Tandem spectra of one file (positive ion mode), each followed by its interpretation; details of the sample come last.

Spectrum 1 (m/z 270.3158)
270.3156(100) [precursor]  158.1902(23) [C10H24N+]  130.1588(3) [C8H20N+]  186.2215(3) [C12H28N+]  159.1934(3)  156.1746(3) [C10H22N+]  71.0853(1) [C5H11+]
Result: Ion formula C18H40N+; adduct and structure open. Likely class: Organonitrogen compounds. Retention time: 11.0 min.

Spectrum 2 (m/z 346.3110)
346.3109(100) [precursor]  211.2059(75) [C14H27O+]  91.0540(43) [C7H7+]  95.0857(12) [C7H11+]  212.2101(10)  81.0700(7) [C6H9+]  136.1123(7) [C9H14N+]  109.1009(6) [C8H13+]  71.0489(6) [C4H7O+]  254.2471(6) [C16H32NO+]
85.1010(4) [C6H13+]  92.0574(4)  83.0855(3)  69.0697(2)  344.3786(2)  97.1012(2)  67.0545(2)  123.1171(2)
Result: Ion C23H40NO+, likely [M]+ of C23H40NO; structure open. Retention time: 11.0 min.
Possible structures for C23H40NO [M]+ (probability): 0.19 CCCCCCCCCC(=O)CCCC[N+](C)(C)Cc1ccccc1 (in silico); 0.81 something else

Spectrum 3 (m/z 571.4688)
286.2377(100) [C16H32NO3+]  132.1017(91) [C6H14NO2+]  86.0963(43) [C5H12N+]  287.2404(17)  240.2333(6)  155.1429(5) [C10H19O+]  133.1060(5)  268.2253(4)
Result: Ion formula C32H63N2O6+; adduct and structure open. Likely class: Carboxylic acids and derivatives. Retention time: 11.2 min.

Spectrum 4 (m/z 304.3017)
304.3012(100) [precursor]  91.0547(62) [C7H7+]  212.2372(45) [C14H30N+]  92.0574(11)  213.2406(7)
Result: [M]+ of C21H38N: Benzododecinium, CCCCCCCCCCCC[N+](C)(C)Cc1ccccc1, or an isomer much like it. Likely class: Benzene and substituted derivatives. Retention time: 11.2 min.
Possible structures for C21H38N [M]+ (probability): 0.95 Benzododecinium, CCCCCCCCCCCC[N+](C)(C)Cc1ccccc1; 0.05 something else

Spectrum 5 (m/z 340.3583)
340.3569(100) [precursor]  155.1431(51) [C10H19O+]  99.0801(32) [C6H11O+]  186.2216(31) [C12H28N+]  83.0856(8) [C6H11+]  71.0848(8) [C5H11+]  97.1014(6) [C7H13+]  156.1466(5)  85.0647(5) [C5H9O+]  95.0857(4) [C7H11+]
Result: Ion formula C22H46NO+; adduct and structure open. Retention time: 11.4 min.

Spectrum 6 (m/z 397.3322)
199.1696(100) [C12H23O2+]  181.1590(60) [C12H21O+]  163.1484(50) [C12H19+]  97.1011(17) [C7H13+]  83.0853(15) [C6H11+]  200.1727(10)  107.0856(10) [C8H11+]  111.0806(9) [C7H11O+]  95.0859(8) [C7H11+]  296.2974(8)
125.0958(8) [C8H13O+]  81.0690(8) [C6H9+]  182.1611(7)  93.0698(6) [C7H9+]  97.0656(6) [C6H9O+]  164.1531(6)  123.1163(6) [C9H15+]  109.1017(6) [C8H13+]  121.1010(5) [C9H13+]  69.0699(5) [C5H9+]
Result: Ion formula C24H45O4+; adduct and structure open. Likely class: Lactones. Retention time: 11.6 min.

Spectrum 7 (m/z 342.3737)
342.3731(100) [precursor]  186.2215(11) [C12H28N+]  184.2053(4) [C12H26N+]  202.2161(3) [C12H28NO+]  83.0854(1) [C6H11+]  187.2243(1)  69.0703(1) [C5H9+]  340.3562(1)  97.1012(1) [C7H13+]
Result: Ion C22H48NO+, likely [M]+ of C22H48NO; structure open. Retention time: 11.9 min.
Possible structures for C22H48NO [M]+ (probability): 0.21 CCCCCCCCCC[N+](C)(C)CCCCCCCCCCO (in silico); 0.79 something else

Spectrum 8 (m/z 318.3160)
318.3152(100) [precursor]  91.0541(67) [C7H7+]  226.2529(22) [C15H32N+]  92.0575(5)  227.2554(4)
Result: Ion formula C22H40N+; adduct and structure open. Likely class: Benzene and substituted derivatives. Retention time: 12.2 min.
Possible structures for C22H40N [M]+ (probability): 0.30 Benzalkonium, CCCCCCCCCCCCC[N+](C)(C)Cc1ccccc1; 0.70 something else

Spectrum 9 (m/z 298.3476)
298.3477(100) [precursor]  186.2218(17) [C12H28N+]  158.1904(16) [C10H24N+]  187.2252(2)  159.1938(2)  156.1747(2) [C10H22N+]  184.2062(2) [C12H26N+]  71.0853(1) [C5H11+]  85.1011(1)
Result: Ion formula C20H44N+; adduct and structure open. Likely class: Organonitrogen compounds. Retention time: 12.2 min.

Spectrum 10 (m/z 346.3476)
346.3465(100) [precursor]  91.0540(47) [C7H7+]  156.1743(30) [C10H22N+]  254.2843(29) [C17H36N+]  255.2875(5)  92.0571(4)  157.1786(4)  107.0851(2) [C8H11+]  142.1589(2)  327.2333(2)
136.1130(1)  121.1007(1)
Result: Ion formula C24H44N+; adduct and structure open. Likely class: Benzene and substituted derivatives. Retention time: 12.3 min.
Possible structures (probability): 0.29 benzyl-dimethyl-pentadecylazanium, CCCCCCCCCCCCCCC[N+](C)(C)Cc1ccccc1 as [M]+; 0.10 N-benzylheptadecan-1-amine, CCCCCCCCCCCCCCCCCNCc1ccccc1 as [M+H]+; 0.03 N-benzyl-N-methylhexadecan-1-amine, CCCCCCCCCCCCCCCCN(C)Cc1ccccc1 as [M+H]+; 0.58 something else

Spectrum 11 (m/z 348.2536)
120.0807(100)  166.0861(74) [C9H12NO2+]  167.0895(10)  121.0838(10)  103.0543(5) [C8H7+]
Result: Ion formula C21H34NO3+; adduct and structure open. Likely class: Carboxylic acids and derivatives. Retention time: 12.8 min.

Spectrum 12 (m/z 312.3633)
312.3623(100) [precursor]  186.2210(12) [C12H28N+]  172.2058(12) [C11H26N+]  187.2243(2)  184.2065(2) [C12H26N+]  173.2098(2)  85.1016(1) [C6H13+]
Result: Ion C21H46N+, likely [M]+ of C21H46N; structure open. Likely class: Organonitrogen compounds. Retention time: 12.9 min.
Possible structures for C21H46N [M]+ (probability): 0.42 decyl-dimethyl-nonylazanium, CCCCCCCCCC[N+](C)(C)CCCCCCCCC; 0.58 something else

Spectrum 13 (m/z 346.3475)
346.3466(100) [precursor]  91.0540(64) [C7H7+]  254.2833(17) [C17H36N+]  92.0572(6)  136.1120(5) [C9H14N+]  255.2894(5)
Result: Ion formula C24H44N+; adduct and structure open. Likely class: Benzene and substituted derivatives. Retention time: 12.9 min.
Possible structures (probability): 0.23 benzyl-dimethyl-pentadecylazanium, CCCCCCCCCCCCCCC[N+](C)(C)Cc1ccccc1 as [M]+; 0.10 N-benzylheptadecan-1-amine, CCCCCCCCCCCCCCCCCNCc1ccccc1 as [M+H]+; 0.03 N-benzyl-N-methylhexadecan-1-amine, CCCCCCCCCCCCCCCCN(C)Cc1ccccc1 as [M+H]+; 0.64 something else

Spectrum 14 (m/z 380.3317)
91.0539(100) [C7H7+]  380.3311(40) [precursor]  134.0960(24) [C9H12N+]  288.2685(17) [C20H34N+]  181.1003(10) [C14H13+]  92.0571(7)  289.2711(3)  120.0804(3)  166.0769(3)
Result: Ion C27H42N+, likely [M]+ of C27H42N; structure open. Likely class: Benzene and substituted derivatives. Retention time: 12.9 min.
Possible structures for C27H42N [M]+ (probability): 0.48 dibenzyl-dodecyl-methylazanium, CCCCCCCCCCCC[N+](C)(Cc1ccccc1)Cc1ccccc1; 0.52 something else

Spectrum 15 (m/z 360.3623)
360.3624(100) [precursor]  91.0542(87) [C7H7+]  136.1119(11) [C9H14N+]  268.3003(9) [C18H38N+]  324.3629(9)  92.0575(6)
Result: Ion formula C25H46N+; adduct and structure open. Likely class: Benzene and substituted derivatives. Retention time: 13.0 min.

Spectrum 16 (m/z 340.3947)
340.3935(100) [precursor]  186.2213(99) [C12H28N+]  187.2249(14)  85.1012(4)
Result: Ion formula C23H50N+; adduct and structure open. Likely class: Organonitrogen compounds. Retention time: 14.1 min.
Possible structures for C23H50N [M]+ (probability): 0.30 decyl-dimethyl-undecylazanium, CCCCCCCCCCC[N+](C)(C)CCCCCCCCCC; 0.03 decyl-dimethyl-undecan-2-ylazanium, CCCCCCCCCC[N+](C)(C)C(C)CCCCCCCCC; 0.67 something else

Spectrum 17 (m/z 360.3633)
360.3630(100) [precursor]  91.0543(48) [C7H7+]  268.2998(35) [C18H38N+]  269.3031(8)  92.0573(7)
Result: [M]+ of C25H46N: Cetalkonium, CCCCCCCCCCCCCCCC[N+](C)(C)Cc1ccccc1, or an isomer much like it. Likely class: Benzene and substituted derivatives. Retention time: 14.3 min.
Possible structures for C25H46N [M]+ (probability): 0.97 Cetalkonium, CCCCCCCCCCCCCCCC[N+](C)(C)Cc1ccccc1; 0.03 something else

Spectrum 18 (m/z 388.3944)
388.3936(100) [precursor]  91.0541(70) [C7H7+]  296.3307(34) [C20H42N+]  297.3339(6)  92.0574(6)
Result: [M]+ of C27H50N: N-Benzyldimethylstearyl ammonium, CCCCCCCCCCCCCCCCCC[N+](C)(C)Cc1ccccc1, or an isomer much like it. Likely class: Benzene and substituted derivatives. Retention time: 16.0 min.
Possible structures for C27H50N [M]+ (probability): 0.96 N-Benzyldimethylstearyl ammonium, CCCCCCCCCCCCCCCCCC[N+](C)(C)Cc1ccccc1; 0.04 something else

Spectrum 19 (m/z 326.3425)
326.3417(100) [precursor]  186.1850(36) [C11H24NO+]  172.2059(10) [C11H26N+]  187.1887(4)  102.0913(4) [C5H12NO+]  116.1067(3) [C6H14NO+]  168.1746(2) [C11H22N+]  85.1010(2) [C6H13+]  88.0754(2) [C4H10NO+]  173.2095(1)
242.2478(1)  228.2325(1)  95.0852(1)
Result: Ion C21H44NO+, likely [M+H]+ of C21H43NO; structure open. Likely class: Fatty Acyls. Retention time: 18.0 min.
Possible structures for C21H43NO [M+H]+ (probability): 0.49 N-decyl-N-methyldecanamide, CCCCCCCCCCN(C)C(=O)CCCCCCCCC; 0.19 N-decylundecanamide, CCCCCCCCCCNC(=O)CCCCCCCCCC; 0.32 something else

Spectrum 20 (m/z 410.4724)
410.4720(100) [precursor]  212.2376(8) [C14H30N+]  242.2841(8) [C16H36N+]  214.2530(7) [C14H32N+]  240.2688(6) [C16H34N+]  270.3165(5)  186.2215(4) [C12H28N+]
Result: Ion formula C28H60N+; adduct and structure open. Likely class: Organonitrogen compounds. Retention time: 18.7 min.

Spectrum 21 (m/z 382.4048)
382.4045(100) [precursor]  214.2164(33) [C13H28NO+]  200.2375(13) [C13H30N+]  215.2207(3)  102.0912(3) [C5H12NO+]  196.2070(3)  201.2407(2)  116.1071(2) [C6H14NO+]  88.0758(1)  85.1010(1)
186.1861(1)
Result: Ion C25H52NO+, likely [M+H]+ of C25H51NO; structure open. Likely class: Fatty Acyls. Retention time: 20.4 min.
Possible structures for C25H51NO [M+H]+ (probability): 0.48 N-dodecyl-N-methyldodecanamide, CCCCCCCCCCCCN(C)C(=O)CCCCCCCCCCC; 0.09 N-dodecyltridecanamide, CCCCCCCCCCCCNC(=O)CCCCCCCCCCCC; 0.04 N-dodecyl-11-methyldodecanamide, CCCCCCCCCCCCNC(=O)CCCCCCCCCC(C)C; 0.39 something else

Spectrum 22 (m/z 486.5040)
486.5035(100) [precursor]  394.4409(70) [C27H56N+]  240.2688(60) [C16H34N+]  212.2373(56) [C14H30N+]  91.0541(53) [C7H7+]  395.4449(19)  241.2724(10)  213.2409(9)  92.0575(3)  198.2210(2)
396.4489(2)  226.2527(2)
Result: Ion formula C34H64N+; adduct and structure open. Likely class: Benzene and substituted derivatives. Retention time: 20.5 min.

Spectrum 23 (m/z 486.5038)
486.5025(100) [precursor]  394.4404(73) [C27H56N+]  212.2372(62) [C14H30N+]  91.0540(58) [C7H7+]  240.2684(56) [C16H34N+]  395.4434(19)  213.2404(8)  241.2713(8)  92.0575(3)  198.2215(2)
396.4490(2)  226.2536(2)
Result: Ion C34H64N+, likely [M]+ of C34H64N; structure open. Likely class: Benzene and substituted derivatives. Retention time: 21.3 min.
Possible structures for C34H64N [M]+ (probability): 0.17 CCCCCCCCCCCCCC[N+](C)(CCCCCCCCCCCC)Cc1ccccc1 (in silico); 0.06 benzyl-methyl-di(tridecyl)azanium, CCCCCCCCCCCCC[N+](C)(CCCCCCCCCCCCC)Cc1ccccc1; 0.77 something else

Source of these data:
Source: Burkholderia
Mass spectrometer: impact
Medium: LB
Genotype: hmgA variant
Extract: solid-phase extraction
Strain: Burkholderia cenocepacia K56-2
Study: Burkholderia trimethoprim LB
Accession: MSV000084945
